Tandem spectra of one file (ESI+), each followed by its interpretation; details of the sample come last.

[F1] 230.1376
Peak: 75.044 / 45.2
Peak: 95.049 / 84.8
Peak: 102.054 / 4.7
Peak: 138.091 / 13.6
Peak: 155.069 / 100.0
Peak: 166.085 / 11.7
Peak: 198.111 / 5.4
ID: Ion C11H20NO4+, likely [M+NH4]+ of C11H16O4; structure open. Observed at 309 s.
Peak formulas, by exact mass: 198.111: C10H16NO3+ (loss of CH4O) | 166.085: C9H12NO2+ (loss of C2H8O2) | 155.069: C8H11O3+ (loss of C3H9NO) | 95.049: C6H7O+ | 75.044: C3H7O2+

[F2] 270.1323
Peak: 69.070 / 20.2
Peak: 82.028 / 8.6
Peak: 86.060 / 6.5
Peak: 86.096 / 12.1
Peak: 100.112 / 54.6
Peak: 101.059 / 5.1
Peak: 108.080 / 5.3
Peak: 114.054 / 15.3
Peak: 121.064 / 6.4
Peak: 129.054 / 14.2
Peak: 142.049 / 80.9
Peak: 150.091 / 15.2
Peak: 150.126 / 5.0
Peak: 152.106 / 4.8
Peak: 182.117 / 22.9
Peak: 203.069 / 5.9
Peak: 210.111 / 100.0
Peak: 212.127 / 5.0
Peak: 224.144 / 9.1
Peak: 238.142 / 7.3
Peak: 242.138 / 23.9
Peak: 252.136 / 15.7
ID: Ion formula C13H20NO5+; adduct and structure open. Observed at 310 s.
Peak formulas, by exact mass: 242.138: C12H20NO4+ (loss of CO) | 212.127: C11H18NO3+ (loss of C2H2O2) | 210.111: C11H16NO3+ (loss of C2H4O2) | 203.069: C12H11O3+ (loss of CH9NO2) | 182.117: C10H16NO2+ (loss of C3H4O3) | 152.106: C9H14NO+ | 150.126: C10H16N+ | 150.091: C9H12NO+ | 142.049: C6H8NO3+ | 129.054: C6H9O3+ | 121.064: C8H9O+ | 114.054: C5H8NO2+ | 108.080: C7H10N+ | 101.059: C5H9O2+ | 100.112: C6H14N+ | 86.096: C5H12N+ | 86.060: C4H8NO+ | 82.028: C4H4NO+ | 69.070: C5H9+

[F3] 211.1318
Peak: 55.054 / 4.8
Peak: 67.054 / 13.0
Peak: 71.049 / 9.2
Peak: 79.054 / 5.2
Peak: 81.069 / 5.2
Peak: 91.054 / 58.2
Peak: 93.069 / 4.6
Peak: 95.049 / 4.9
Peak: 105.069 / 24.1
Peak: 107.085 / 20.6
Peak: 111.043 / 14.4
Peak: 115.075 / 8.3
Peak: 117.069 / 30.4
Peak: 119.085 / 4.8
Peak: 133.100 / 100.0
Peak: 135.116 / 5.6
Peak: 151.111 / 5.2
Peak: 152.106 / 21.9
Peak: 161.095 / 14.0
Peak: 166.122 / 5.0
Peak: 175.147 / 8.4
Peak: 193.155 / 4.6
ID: Ion C12H19O3+, likely [M+H]+ of C12H18O3; structure open. Observed at 327 s.
Peak formulas, by exact mass: 161.095: C11H13O+ (loss of CH6O2) | 151.111: C10H15O+ (loss of C2H4O2) | 135.116: C10H15+ (loss of C2H4O3) | 133.100: C10H13+ (loss of C2H6O3) | 119.085: C9H11+ (loss of C3H8O3) | 117.069: C9H9+ (loss of C3H10O3) | 115.075: C6H11O2+ (loss of C6H8O) | 111.043: C6H7O2+ | 107.085: C8H11+ | 105.069: C8H9+ | 95.049: C6H7O+ | 93.069: C7H9+ | 91.054: C7H7+ | 81.069: C6H9+ | 79.054: C6H7+ | 71.049: C4H7O+ | 67.054: C5H7+ | 55.054: C4H7+

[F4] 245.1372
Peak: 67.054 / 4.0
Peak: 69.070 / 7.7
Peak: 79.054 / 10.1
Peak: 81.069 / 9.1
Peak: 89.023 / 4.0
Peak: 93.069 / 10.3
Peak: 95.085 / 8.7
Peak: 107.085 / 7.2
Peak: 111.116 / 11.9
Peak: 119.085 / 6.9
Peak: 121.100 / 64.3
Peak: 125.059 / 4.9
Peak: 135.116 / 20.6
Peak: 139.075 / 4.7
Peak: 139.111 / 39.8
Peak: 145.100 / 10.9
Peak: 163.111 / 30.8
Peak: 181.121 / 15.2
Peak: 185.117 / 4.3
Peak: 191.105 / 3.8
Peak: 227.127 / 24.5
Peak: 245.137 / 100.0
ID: Ion C12H21O5+, likely [M+H]+ of C12H20O5; structure open. Observed at 305 s.
Peak formulas, by exact mass: 245.137: C12H21O5+ precursor | 227.127: C12H19O4+ (loss of H2O) | 191.105: C12H15O2+ (loss of 3 H2O) | 185.117: C10H17O3+ (loss of C2H4O2) | 181.121: C11H17O2+ (loss of CH2O2 + H2O) | 163.111: C11H15O+ (loss of CH6O4) | 145.100: C11H13+ | 139.111: C9H15O+ | 139.075: C8H11O2+ | 135.116: C10H15+ | 125.059: C7H9O2+ | 121.100: C9H13+ | 119.085: C9H11+ | 111.116: C8H15+ | 107.085: C8H11+ | 95.085: C7H11+ | 93.069: C7H9+ | 89.023: C3H5O3+ | 81.069: C6H9+ | 79.054: C6H7+ | 69.070: C5H9+ | 67.054: C5H7+
Structure candidates for C12H20O5 [M+H]+, most likely first: Pandangolide 1a, CC1CCCCCC(O)C(=O)C(O)CC(=O)O1, p=0.08 | 6-[5-(carboxymethyl)oxolan-2-yl]hexanoic acid, O=C(O)CCCCCC1CCC(CC(=O)O)O1, p=0.05 | O=C(O)CCCCCCCC1OC(=O)CC1O, p=0.03 | something else, p=0.84

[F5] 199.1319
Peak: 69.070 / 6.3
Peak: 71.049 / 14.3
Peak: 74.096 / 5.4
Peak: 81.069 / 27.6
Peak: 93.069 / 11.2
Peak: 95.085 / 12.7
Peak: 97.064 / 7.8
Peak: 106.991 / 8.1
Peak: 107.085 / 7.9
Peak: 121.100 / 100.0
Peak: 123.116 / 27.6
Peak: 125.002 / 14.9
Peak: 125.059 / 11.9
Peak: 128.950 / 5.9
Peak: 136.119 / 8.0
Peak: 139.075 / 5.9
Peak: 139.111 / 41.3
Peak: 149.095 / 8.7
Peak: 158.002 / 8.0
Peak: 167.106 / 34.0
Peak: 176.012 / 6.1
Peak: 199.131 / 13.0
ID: Ion formula C11H19O3+; adduct and structure open. Observed at 325 s.
Peak formulas, by exact mass: 199.131: C11H19O3+ precursor | 167.106: C10H15O2+ (loss of CH4O) | 149.095: C10H13O+ (loss of CH6O2) | 139.111: C9H15O+ (loss of C2H4O2) | 139.075: C8H11O2+ (loss of C3H8O) | 125.059: C7H9O2+ (loss of C4H10O) | 123.116: C9H15+ (loss of C2H4O3) | 121.100: C9H13+ (loss of C2H6O3) | 107.085: C8H11+ (loss of C3H8O3) | 97.064: C6H9O+ | 95.085: C7H11+ | 93.069: C7H9+ | 81.069: C6H9+ | 71.049: C4H7O+ | 69.070: C5H9+

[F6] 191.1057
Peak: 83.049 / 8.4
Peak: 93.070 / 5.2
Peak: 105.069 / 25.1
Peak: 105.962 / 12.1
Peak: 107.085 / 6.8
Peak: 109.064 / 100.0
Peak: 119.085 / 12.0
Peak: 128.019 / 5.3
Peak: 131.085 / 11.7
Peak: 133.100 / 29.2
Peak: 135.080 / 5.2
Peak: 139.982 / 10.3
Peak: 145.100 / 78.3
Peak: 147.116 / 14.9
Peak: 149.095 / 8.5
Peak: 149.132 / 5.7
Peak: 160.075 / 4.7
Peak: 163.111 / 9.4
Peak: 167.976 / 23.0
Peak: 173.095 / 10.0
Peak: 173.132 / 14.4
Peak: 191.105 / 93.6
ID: Ion formula C12H15O2+; adduct and structure open. Observed at 331 s.
Peak formulas, by exact mass: 191.105: C12H15O2+ precursor | 173.095: C12H13O+ (loss of H2O) | 163.111: C11H15O+ (loss of CO) | 149.095: C10H13O+ (loss of C2H2O) | 147.116: C11H15+ (loss of CO2) | 145.100: C11H13+ (loss of CH2O2) | 135.080: C9H11O+ (loss of C3H4O) | 133.100: C10H13+ (loss of C2H2O2) | 131.085: C10H11+ (loss of C2H4O2) | 119.085: C9H11+ (loss of C3H4O2) | 109.064: C7H9O+ (loss of C5H6O) | 107.085: C8H11+ (loss of C4H4O2) | 105.069: C8H9+ (loss of C4H6O2) | 93.070: C7H9+ (loss of C5H6O2) | 83.049: C5H7O+

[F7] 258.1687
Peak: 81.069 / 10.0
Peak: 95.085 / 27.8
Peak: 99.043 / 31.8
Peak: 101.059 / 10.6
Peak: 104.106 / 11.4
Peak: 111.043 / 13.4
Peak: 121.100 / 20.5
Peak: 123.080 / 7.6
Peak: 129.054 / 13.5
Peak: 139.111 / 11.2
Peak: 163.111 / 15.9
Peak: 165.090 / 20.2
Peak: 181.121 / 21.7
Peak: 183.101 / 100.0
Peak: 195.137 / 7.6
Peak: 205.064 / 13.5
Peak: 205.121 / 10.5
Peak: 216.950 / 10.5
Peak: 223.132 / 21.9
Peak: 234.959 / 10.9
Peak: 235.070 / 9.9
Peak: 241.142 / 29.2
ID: Ion formula C13H24NO4+; adduct and structure open. Observed at 309 s.
Peak formulas, by exact mass: 241.142: C13H21O4+ (loss of NH3) | 223.132: C13H19O3+ (loss of H2O + NH3) | 205.121: C13H17O2+ (loss of 2 H2O + NH3) | 195.137: C12H19O2+ (loss of CH5NO2) | 183.101: C10H15O3+ (loss of C3H9NO) | 181.121: C11H17O2+ (loss of C2H7NO2) | 165.090: C10H13O2+ (loss of C3H11NO2) | 163.111: C11H15O+ (loss of C2H9NO3) | 139.111: C9H15O+ | 129.054: C6H9O3+ | 123.080: C8H11O+ | 121.100: C9H13+ | 111.043: C6H7O2+ | 101.059: C5H9O2+ | 99.043: C5H7O2+ | 95.085: C7H11+ | 81.069: C6H9+

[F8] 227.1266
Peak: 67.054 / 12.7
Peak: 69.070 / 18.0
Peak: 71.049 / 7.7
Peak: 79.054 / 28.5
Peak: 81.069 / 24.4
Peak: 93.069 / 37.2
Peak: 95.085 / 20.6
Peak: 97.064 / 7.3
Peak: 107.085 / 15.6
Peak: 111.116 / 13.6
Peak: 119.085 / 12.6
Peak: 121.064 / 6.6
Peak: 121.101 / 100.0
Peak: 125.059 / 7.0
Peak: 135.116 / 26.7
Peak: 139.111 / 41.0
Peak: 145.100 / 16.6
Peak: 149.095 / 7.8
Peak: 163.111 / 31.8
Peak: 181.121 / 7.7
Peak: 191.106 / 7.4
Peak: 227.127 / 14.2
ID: Ion formula C12H19O4+; adduct and structure open. Observed at 304 s.
Peak formulas, by exact mass: 227.127: C12H19O4+ precursor | 191.106: C12H15O2+ (loss of 2 H2O) | 181.121: C11H17O2+ (loss of CH2O2) | 163.111: C11H15O+ (loss of CH2O2 + H2O) | 149.095: C10H13O+ (loss of C2H6O3) | 145.100: C11H13+ (loss of CH6O4) | 139.111: C9H15O+ (loss of C3H4O3) | 135.116: C10H15+ (loss of C2H4O4) | 125.059: C7H9O2+ | 121.101: C9H13+ | 121.064: C8H9O+ | 119.085: C9H11+ | 111.116: C8H15+ | 107.085: C8H11+ | 97.064: C6H9O+ | 95.085: C7H11+ | 93.069: C7H9+ | 81.069: C6H9+ | 79.054: C6H7+ | 71.049: C4H7O+ | 69.070: C5H9+ | 67.054: C5H7+

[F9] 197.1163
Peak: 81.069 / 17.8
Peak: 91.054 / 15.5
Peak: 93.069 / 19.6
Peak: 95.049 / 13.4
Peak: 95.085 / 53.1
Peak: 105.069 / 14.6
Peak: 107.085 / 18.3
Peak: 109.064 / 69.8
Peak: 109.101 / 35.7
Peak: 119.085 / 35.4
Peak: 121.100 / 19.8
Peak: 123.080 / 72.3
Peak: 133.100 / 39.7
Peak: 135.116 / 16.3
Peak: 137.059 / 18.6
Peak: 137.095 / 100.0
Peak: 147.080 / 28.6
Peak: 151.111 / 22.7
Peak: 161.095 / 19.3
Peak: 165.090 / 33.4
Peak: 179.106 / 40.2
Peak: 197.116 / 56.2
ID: Ion formula C11H17O3+; adduct and structure open. Observed at 332 s.
Peak formulas, by exact mass: 197.116: C11H17O3+ precursor | 179.106: C11H15O2+ (loss of H2O) | 165.090: C10H13O2+ (loss of CH4O) | 161.095: C11H13O+ (loss of 2 H2O) | 151.111: C10H15O+ (loss of CH2O2) | 147.080: C10H11O+ (loss of CH6O2) | 137.095: C9H13O+ (loss of C2H4O2) | 137.059: C8H9O2+ (loss of C3H8O) | 135.116: C10H15+ (loss of CH2O3) | 133.100: C10H13+ (loss of CH2O2 + H2O) | 123.080: C8H11O+ (loss of C3H6O2) | 121.100: C9H13+ (loss of C2H4O3) | 119.085: C9H11+ (loss of C2H6O3) | 109.101: C8H13+ (loss of C3H4O3) | 109.064: C7H9O+ (loss of C4H8O2) | 107.085: C8H11+ (loss of C3H6O3) | 105.069: C8H9+ (loss of C3H8O3) | 95.085: C7H11+ | 95.049: C6H7O+ | 93.069: C7H9+ | 91.054: C7H7+ | 81.069: C6H9+

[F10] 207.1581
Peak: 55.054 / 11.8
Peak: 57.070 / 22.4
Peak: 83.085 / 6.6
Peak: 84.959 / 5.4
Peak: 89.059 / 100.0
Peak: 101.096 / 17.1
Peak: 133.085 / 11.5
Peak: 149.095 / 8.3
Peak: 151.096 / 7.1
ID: Ion formula C10H23O4+; adduct and structure open. Observed at 302 s.
Peak formulas, by exact mass: 151.096: C6H15O4+ (loss of C4H8) | 133.085: C6H13O3+ (loss of C4H10O) | 101.096: C6H13O+ | 89.059: C4H9O2+ | 83.085: C6H11+ | 57.070: C4H9+ | 55.054: C4H7+

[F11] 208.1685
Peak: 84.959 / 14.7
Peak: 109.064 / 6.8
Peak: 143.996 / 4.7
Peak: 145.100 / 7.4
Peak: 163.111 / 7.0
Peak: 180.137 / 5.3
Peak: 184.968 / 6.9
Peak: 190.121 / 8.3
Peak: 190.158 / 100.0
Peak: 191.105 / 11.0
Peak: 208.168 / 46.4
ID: Ion C13H22NO+, likely [M+H]+ of C13H21NO; structure open. Observed at 329 s.
Peak formulas, by exact mass: 208.168: C13H22NO+ precursor | 190.158: C13H20N+ (loss of H2O) | 180.137: C11H18NO+ (loss of C2H4) | 163.111: C11H15O+ (loss of C2H7N) | 145.100: C11H13+ (loss of C2H9NO) | 109.064: C7H9O+ (loss of C6H13N)
Structure candidates for C13H21NO [M+H]+, most likely first: 2-(pentan-2-ylamino)-1-phenylethanol, CCCC(C)NCC(O)c1ccccc1, p=0.06 | 2-(pentylamino)-1-phenylethanol, CCCCCNCC(O)c1ccccc1, p=0.03 | 2-(3-methylbutylamino)-1-phenylethanol, CC(C)CCNCC(O)c1ccccc1, p=0.03 | something else, p=0.88

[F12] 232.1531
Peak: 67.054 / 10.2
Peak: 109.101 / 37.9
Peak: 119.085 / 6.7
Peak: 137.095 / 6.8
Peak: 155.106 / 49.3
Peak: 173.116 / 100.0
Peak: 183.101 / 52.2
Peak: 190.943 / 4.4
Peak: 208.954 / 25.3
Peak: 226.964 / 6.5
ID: Ion C11H22NO4+, likely [M+NH4]+ of C11H18O4; structure open. Observed at 313 s.
Peak formulas, by exact mass: 183.101: C10H15O3+ (loss of CH7NO) | 173.116: C9H17O3+ (loss of C2H5NO) | 155.106: C9H15O2+ (loss of C2H7NO2) | 137.095: C9H13O+ (loss of C2H9NO3) | 119.085: C9H11+ | 109.101: C8H13+ | 67.054: C5H7+

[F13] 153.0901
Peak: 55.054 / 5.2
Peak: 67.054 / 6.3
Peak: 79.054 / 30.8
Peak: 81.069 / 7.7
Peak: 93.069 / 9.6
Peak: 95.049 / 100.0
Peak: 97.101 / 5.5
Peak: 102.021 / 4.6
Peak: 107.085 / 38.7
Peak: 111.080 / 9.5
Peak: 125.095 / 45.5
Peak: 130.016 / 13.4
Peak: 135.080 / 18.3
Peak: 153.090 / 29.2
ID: Ion formula C9H13O2+; adduct and structure open. Possibly formed in the source. Observed at 314 s.
Peak formulas, by exact mass: 153.090: C9H13O2+ precursor | 135.080: C9H11O+ (loss of H2O) | 125.095: C8H13O+ (loss of CO) | 111.080: C7H11O+ (loss of C2H2O) | 107.085: C8H11+ (loss of CH2O2) | 97.101: C7H13+ (loss of C2O2) | 95.049: C6H7O+ (loss of C3H6O) | 93.069: C7H9+ (loss of C2H4O2) | 81.069: C6H9+ (loss of C3H4O2) | 79.054: C6H7+ (loss of C3H6O2) | 67.054: C5H7+ (loss of C4H6O2) | 55.054: C4H7+ (loss of C5H6O2)

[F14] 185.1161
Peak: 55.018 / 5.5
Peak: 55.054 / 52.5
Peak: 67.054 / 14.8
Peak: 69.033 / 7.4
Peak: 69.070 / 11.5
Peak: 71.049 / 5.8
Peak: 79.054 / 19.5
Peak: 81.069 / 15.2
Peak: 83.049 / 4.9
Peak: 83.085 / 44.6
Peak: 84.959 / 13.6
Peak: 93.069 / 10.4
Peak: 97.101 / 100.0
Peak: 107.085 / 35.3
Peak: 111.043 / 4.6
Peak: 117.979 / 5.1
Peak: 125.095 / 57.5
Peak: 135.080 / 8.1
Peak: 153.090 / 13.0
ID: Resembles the [M+H-H2O]+ spectrum of Azelaic acid (O=C(O)CCCCCCCC(=O)O, m/z 171.1016); the precursor differs by +CH2. (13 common, 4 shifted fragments) Ion formula C10H17O3+. Reads as one more CH2 (methylated form or homolog). The formula is firmer than the structure. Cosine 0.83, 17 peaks. Observed at 315 s.
Peak formulas, by exact mass: 135.080: C9H11O+ (loss of CH6O2) | 125.095: C8H13O+ (loss of C2H4O2) | 107.085: C8H11+ (loss of C2H6O3) | 97.101: C7H13+ (loss of C3H4O3) | 93.069: C7H9+ (loss of C3H8O3) | 83.085: C6H11+ | 83.049: C5H7O+ | 81.069: C6H9+ | 79.054: C6H7+ | 71.049: C4H7O+ | 69.070: C5H9+ | 69.033: C4H5O+ | 67.054: C5H7+ | 55.054: C4H7+ | 55.018: C3H3O+

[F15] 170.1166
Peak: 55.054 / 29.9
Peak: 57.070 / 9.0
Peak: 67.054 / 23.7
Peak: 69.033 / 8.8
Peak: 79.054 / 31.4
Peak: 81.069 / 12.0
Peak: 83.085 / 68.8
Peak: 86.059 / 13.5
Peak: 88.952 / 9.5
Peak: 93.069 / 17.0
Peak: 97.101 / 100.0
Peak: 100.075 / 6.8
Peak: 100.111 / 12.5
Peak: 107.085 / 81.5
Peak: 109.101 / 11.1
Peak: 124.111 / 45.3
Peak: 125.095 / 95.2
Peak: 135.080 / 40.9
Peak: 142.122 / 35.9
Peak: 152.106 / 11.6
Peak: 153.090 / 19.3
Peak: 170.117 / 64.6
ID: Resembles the [M+H-H2O]+ spectrum of Azelaic acid (O=C(O)CCCCCCCC(=O)O, m/z 171.1016); the precursor differs by +HN -O. (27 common, 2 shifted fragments) That gives C9H16NO2+. The formula is firmer than the structure. Observed at 312 s.
Peak formulas, by exact mass: 170.117: C9H16NO2+ precursor | 153.090: C9H13O2+ (loss of NH3) | 152.106: C9H14NO+ (loss of H2O) | 135.080: C9H11O+ (loss of H2O + NH3) | 125.095: C8H13O+ (loss of CH3NO) | 124.111: C8H14N+ (loss of CH2O2) | 107.085: C8H11+ (loss of CH5NO2) | 100.111: C6H14N+ (loss of C3H2O2) | 97.101: C7H13+ (loss of C2H3NO2) | 93.069: C7H9+ (loss of C2H7NO2) | 83.085: C6H11+ (loss of C3H5NO2) | 81.069: C6H9+ (loss of C3H7NO2) | 79.054: C6H7+ (loss of C3H9NO2) | 69.033: C4H5O+ | 67.054: C5H7+ | 55.054: C4H7+

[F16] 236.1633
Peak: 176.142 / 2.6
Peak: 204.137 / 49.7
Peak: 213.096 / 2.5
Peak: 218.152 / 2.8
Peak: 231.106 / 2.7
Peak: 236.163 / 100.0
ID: Ion C14H22NO2+, likely [M+H]+ of C14H21NO2; structure open. Observed at 322 s.
Peak formulas, by exact mass: 236.163: C14H22NO2+ precursor | 218.152: C14H20NO+ (loss of H2O) | 204.137: C13H18NO+ (loss of CH4O) | 176.142: C12H18N+ (loss of C2H4O2)

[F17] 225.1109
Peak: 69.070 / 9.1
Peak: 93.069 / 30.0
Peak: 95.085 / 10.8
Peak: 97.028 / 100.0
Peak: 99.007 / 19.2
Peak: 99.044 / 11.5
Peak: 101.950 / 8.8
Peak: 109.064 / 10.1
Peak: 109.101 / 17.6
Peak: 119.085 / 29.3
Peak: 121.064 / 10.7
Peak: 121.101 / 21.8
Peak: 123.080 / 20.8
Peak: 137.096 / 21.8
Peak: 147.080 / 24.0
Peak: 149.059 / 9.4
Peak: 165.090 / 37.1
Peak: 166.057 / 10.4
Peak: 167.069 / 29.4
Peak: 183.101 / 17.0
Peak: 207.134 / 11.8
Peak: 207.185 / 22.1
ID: Ion formula C12H17O4+; adduct and structure open. Observed at 316 s.
Peak formulas, by exact mass: 183.101: C10H15O3+ (loss of C2H2O) | 167.069: C9H11O3+ (loss of C3H6O) | 165.090: C10H13O2+ (loss of C2H4O2) | 149.059: C9H9O2+ (loss of C3H8O2) | 147.080: C10H11O+ (loss of C2H6O3) | 137.096: C9H13O+ (loss of C3H4O3) | 123.080: C8H11O+ | 121.101: C9H13+ | 121.064: C8H9O+ | 119.085: C9H11+ | 109.101: C8H13+ | 109.064: C7H9O+ | 99.044: C5H7O2+ | 99.007: C4H3O3+ | 97.028: C5H5O2+ | 95.085: C7H11+ | 93.069: C7H9+ | 69.070: C5H9+

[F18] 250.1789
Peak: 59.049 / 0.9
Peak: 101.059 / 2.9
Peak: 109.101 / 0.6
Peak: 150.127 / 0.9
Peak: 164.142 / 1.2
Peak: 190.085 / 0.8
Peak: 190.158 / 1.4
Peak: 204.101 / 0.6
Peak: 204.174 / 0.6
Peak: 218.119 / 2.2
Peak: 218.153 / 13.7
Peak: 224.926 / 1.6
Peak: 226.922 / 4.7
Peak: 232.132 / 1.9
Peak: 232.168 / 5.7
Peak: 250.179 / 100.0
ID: Ion formula C15H24NO2+; adduct and structure open. Observed at 308 s.
Peak formulas, by exact mass: 250.179: C15H24NO2+ precursor | 232.168: C15H22NO+ (loss of H2O) | 218.153: C14H20NO+ (loss of CH4O) | 204.174: C14H22N+ (loss of CH2O2) | 190.158: C13H20N+ (loss of C2H4O2) | 164.142: C11H18N+ (loss of C4H6O2) | 150.127: C10H16N+ | 109.101: C8H13+ | 101.059: C5H9O2+ | 59.049: C3H7O+

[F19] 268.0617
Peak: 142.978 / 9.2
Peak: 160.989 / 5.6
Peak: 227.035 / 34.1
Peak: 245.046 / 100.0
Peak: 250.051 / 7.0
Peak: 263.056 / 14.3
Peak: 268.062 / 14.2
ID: Unassigned. Observed at 307 s.

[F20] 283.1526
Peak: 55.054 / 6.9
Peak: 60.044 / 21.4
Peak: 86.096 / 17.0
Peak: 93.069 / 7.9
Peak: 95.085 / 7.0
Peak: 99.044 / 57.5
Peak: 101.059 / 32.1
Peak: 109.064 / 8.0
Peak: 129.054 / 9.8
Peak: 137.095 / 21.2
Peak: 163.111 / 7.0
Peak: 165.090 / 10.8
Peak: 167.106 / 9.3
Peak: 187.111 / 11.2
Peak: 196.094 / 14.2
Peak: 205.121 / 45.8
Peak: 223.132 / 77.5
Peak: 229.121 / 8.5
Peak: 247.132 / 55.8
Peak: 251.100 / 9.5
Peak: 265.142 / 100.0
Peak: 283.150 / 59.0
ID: Not annotated. Observed at 324 s.

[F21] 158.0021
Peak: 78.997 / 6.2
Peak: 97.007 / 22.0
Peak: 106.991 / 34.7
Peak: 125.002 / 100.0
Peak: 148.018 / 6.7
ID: Unassigned. Observed at 311 s.

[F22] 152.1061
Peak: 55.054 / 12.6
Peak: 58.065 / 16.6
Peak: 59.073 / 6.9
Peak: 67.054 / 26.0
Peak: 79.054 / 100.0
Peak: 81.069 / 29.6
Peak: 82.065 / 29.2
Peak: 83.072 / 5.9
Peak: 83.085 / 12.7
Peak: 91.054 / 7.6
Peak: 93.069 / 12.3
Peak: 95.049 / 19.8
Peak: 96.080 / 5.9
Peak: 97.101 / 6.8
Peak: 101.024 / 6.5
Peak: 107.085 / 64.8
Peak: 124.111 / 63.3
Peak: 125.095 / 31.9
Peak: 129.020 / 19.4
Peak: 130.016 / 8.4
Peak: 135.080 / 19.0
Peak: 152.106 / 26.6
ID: Ion formula C9H14NO+; adduct and structure open. Possibly formed in the source. Observed at 315 s.
Peak formulas, by exact mass: 152.106: C9H14NO+ precursor | 135.080: C9H11O+ (loss of NH3) | 125.095: C8H13O+ (loss of HCN) | 124.111: C8H14N+ (loss of CO) | 107.085: C8H11+ (loss of CH3NO) | 97.101: C7H13+ (loss of C2HNO) | 96.080: C6H10N+ (loss of C3H4O) | 95.049: C6H7O+ (loss of C3H7N) | 93.069: C7H9+ (loss of C2H5NO) | 91.054: C7H7+ (loss of C2H7NO) | 83.085: C6H11+ (loss of C3H3NO) | 82.065: C5H8N+ (loss of C4H6O) | 81.069: C6H9+ (loss of C3H5NO) | 79.054: C6H7+ (loss of C3H7NO) | 67.054: C5H7+ (loss of C4H7NO) | 58.065: C3H8N+ (loss of C6H6O) | 55.054: C4H7+ (loss of C5H7NO)

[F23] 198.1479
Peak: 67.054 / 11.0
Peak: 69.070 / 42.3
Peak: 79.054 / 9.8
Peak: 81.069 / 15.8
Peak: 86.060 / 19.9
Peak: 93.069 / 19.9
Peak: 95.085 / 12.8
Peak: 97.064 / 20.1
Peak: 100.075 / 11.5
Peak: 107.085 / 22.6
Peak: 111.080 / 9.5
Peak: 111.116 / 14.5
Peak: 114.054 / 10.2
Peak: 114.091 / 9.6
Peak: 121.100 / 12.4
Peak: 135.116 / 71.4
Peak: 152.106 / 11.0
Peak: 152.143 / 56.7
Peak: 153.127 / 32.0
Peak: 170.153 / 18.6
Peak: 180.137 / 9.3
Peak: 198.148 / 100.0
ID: Ion formula C11H20NO2+; adduct and structure open. Observed at 323 s.
Peak formulas, by exact mass: 198.148: C11H20NO2+ precursor | 180.137: C11H18NO+ (loss of H2O) | 170.153: C10H20NO+ (loss of CO) | 153.127: C10H17O+ (loss of CH3NO) | 152.143: C10H18N+ (loss of CH2O2) | 152.106: C9H14NO+ (loss of C2H6O) | 135.116: C10H15+ (loss of CH5NO2) | 121.100: C9H13+ (loss of C2H7NO2) | 114.091: C6H12NO+ (loss of C5H8O) | 114.054: C5H8NO2+ (loss of C6H12) | 111.116: C8H15+ (loss of C3H5NO2) | 111.080: C7H11O+ (loss of C4H9NO) | 107.085: C8H11+ (loss of C3H9NO2) | 100.075: C5H10NO+ (loss of C6H10O) | 97.064: C6H9O+ | 95.085: C7H11+ | 93.069: C7H9+ | 86.060: C4H8NO+ | 81.069: C6H9+ | 79.054: C6H7+ | 69.070: C5H9+ | 67.054: C5H7+

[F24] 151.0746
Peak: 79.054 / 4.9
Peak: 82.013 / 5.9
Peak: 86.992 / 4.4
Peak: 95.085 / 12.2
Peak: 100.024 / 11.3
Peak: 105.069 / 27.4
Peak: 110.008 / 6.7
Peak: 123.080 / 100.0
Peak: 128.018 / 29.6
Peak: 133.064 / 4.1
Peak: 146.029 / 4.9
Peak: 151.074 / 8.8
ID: Ion formula C9H11O2+; adduct and structure open. Observed at 317 s.
Peak formulas, by exact mass: 151.074: C9H11O2+ precursor | 133.064: C9H9O+ (loss of H2O) | 123.080: C8H11O+ (loss of CO) | 105.069: C8H9+ (loss of CH2O2) | 95.085: C7H11+ (loss of C2O2) | 79.054: C6H7+ (loss of C3H4O2)

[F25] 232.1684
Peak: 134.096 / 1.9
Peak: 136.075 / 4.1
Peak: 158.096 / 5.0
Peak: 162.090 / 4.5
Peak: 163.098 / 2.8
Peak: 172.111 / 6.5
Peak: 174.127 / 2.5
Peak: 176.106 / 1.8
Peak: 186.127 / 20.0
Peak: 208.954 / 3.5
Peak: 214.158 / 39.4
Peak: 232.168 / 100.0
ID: Ion formula C15H22NO+; adduct and structure open. Observed at 306 s.
Peak formulas, by exact mass: 232.168: C15H22NO+ precursor | 214.158: C15H20N+ (loss of H2O) | 186.127: C13H16N+ (loss of C2H6O) | 176.106: C11H14NO+ (loss of C4H8) | 174.127: C12H16N+ (loss of C3H6O) | 172.111: C12H14N+ (loss of C3H8O) | 162.090: C10H12NO+ (loss of C5H10) | 158.096: C11H12N+ (loss of C4H10O) | 136.075: C8H10NO+ (loss of C7H12) | 134.096: C9H12N+ (loss of C6H10O)

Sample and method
Source given for the study: environmental samples
Study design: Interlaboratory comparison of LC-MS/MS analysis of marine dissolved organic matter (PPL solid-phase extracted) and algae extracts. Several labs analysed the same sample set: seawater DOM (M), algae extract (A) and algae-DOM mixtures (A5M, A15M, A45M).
Material: algae extract
Extract: PPL solid-phase extraction
Method: laboratory 30
Study: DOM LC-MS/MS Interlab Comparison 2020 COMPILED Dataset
